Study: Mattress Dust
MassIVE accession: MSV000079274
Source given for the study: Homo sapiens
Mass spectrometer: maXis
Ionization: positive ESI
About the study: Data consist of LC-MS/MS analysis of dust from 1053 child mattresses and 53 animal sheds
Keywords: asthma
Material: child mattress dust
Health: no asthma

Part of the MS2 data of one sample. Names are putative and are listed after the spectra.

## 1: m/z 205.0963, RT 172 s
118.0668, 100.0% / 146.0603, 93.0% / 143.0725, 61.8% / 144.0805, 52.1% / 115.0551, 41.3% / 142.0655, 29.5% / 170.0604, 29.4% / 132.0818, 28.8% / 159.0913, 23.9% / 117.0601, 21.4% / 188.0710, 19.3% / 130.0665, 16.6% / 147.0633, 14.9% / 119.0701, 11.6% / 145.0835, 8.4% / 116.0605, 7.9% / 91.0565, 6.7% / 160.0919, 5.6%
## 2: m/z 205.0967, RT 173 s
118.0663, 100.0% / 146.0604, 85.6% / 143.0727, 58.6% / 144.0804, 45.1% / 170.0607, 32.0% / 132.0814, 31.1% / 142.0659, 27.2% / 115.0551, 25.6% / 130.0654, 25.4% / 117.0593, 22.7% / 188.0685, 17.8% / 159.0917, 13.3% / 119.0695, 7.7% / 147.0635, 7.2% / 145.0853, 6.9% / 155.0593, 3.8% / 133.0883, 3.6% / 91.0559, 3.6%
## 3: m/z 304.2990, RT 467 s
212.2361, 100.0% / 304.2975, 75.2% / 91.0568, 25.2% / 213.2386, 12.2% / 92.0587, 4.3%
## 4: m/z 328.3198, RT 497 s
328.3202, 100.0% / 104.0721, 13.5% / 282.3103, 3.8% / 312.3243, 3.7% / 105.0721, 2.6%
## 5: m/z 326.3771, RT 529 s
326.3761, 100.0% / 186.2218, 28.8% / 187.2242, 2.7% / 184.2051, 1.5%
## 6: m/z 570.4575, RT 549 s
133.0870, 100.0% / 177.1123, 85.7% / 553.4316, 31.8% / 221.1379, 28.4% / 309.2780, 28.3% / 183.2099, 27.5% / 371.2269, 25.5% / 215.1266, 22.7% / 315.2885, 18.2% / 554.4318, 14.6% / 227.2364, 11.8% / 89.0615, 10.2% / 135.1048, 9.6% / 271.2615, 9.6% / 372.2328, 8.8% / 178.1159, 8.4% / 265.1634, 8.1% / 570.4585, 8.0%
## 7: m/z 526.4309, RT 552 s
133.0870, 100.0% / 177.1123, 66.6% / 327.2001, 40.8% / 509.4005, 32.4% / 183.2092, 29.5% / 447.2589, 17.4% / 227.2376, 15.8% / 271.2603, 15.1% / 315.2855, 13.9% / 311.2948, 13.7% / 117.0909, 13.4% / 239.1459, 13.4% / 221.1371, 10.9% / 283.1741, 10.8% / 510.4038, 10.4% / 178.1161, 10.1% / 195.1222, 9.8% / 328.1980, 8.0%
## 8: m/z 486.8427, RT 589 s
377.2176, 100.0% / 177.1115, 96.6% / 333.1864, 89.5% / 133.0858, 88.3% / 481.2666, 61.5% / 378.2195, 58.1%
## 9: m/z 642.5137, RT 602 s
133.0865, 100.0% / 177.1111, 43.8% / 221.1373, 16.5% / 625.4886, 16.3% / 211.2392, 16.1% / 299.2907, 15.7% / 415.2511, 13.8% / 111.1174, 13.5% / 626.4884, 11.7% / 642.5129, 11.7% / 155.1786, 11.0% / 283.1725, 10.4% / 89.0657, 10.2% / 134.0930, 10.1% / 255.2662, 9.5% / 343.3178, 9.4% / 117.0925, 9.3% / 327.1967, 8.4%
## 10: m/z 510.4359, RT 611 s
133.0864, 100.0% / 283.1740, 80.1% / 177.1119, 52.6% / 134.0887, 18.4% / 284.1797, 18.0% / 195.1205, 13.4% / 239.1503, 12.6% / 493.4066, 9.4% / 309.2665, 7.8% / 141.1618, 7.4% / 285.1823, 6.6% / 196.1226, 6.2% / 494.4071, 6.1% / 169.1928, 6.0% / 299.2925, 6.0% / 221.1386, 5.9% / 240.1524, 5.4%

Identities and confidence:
1 (205.0963): Neutral formula C11H12N2O2 ([M+H]+); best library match Tryptophan, SMILES NC(Cc1c[nH]c2ccccc12)C(=O)O.
2 (205.0967): Putatively Tryptophan (C11H12N2O2, [M+H]+): NC(Cc1c[nH]c2ccccc12)C(=O)O Stereochemistry is not determined.
3 (304.2990): Benzododecinium, CCCCCCCCCCCC[N+](C)(C)Cc1ccccc1 or a close isomer (C21H38N, [M]+).
Ranked candidates for C21H38N [M]+: Benzododecinium, CCCCCCCCCCCC[N+](C)(C)Cc1ccccc1 (97%) | something else (3%)
4 (328.3198): Ion formula C20H42NO2+; adduct and structure open.
5 (326.3771): Didecyl-dimethylammonium, CCCCCCCCCC[N+](C)(C)CCCCCCCCCC or a close isomer (C22H48N, [M]+). Class: Organonitrogen compounds. Confidence 0.96.
Ranked candidates for C22H48N [M]+: Didecyl-dimethylammonium, CCCCCCCCCC[N+](C)(C)CCCCCCCCCC (96%) | something else (4%)
6 (570.4575): Likely formula C29H60O9 ([M+NH4]+, ion C29H64NO9+). Class: Organooxygen compounds. Confidence 0.97.
Ranked candidates for C29H60O9 [M+NH4]+: CCCCCCCCCCCCCOCCOCCOCCOCCOCCOCCOCCOCCO (28%) | CC(C)CCCCCCCCCCOCCOCCOCCOCCOCCOCCOCCOCCO (10%) | something else (62%)
7 (526.4309): Likely formula C27H56O8 ([M+NH4]+, ion C27H60NO8+). Confidence 0.97.
Ranked candidates for C27H56O8 [M+NH4]+: CCCCCCCCCCCCCOCCOCCOCCOCCOCCOCCOCCO (23%) | CC(C)CCCCCCCCCCOCCOCCOCCOCCOCCOCCOCCO (15%) | something else (62%)
8 (486.8427): Unassigned.
9 (642.5137): Likely formula C33H68O10 ([M+NH4]+, ion C33H72NO10+). Class: Organooxygen compounds.
Ranked candidates for C33H68O10 [M+NH4]+: CCCCCCCCCCCCCCCOCCOCCOCCOCCOCCOCCOCCOCCOCCO (45%) | something else (55%)
10 (510.4359): Likely formula C27H56O7 ([M+NH4]+, ion C27H60NO7+). Confidence 0.95.
Ranked candidates for C27H56O7 [M+NH4]+: CCCCCCCCCCCCCCCOCCOCCOCCOCCOCCOCCO (45%) | something else (55%)
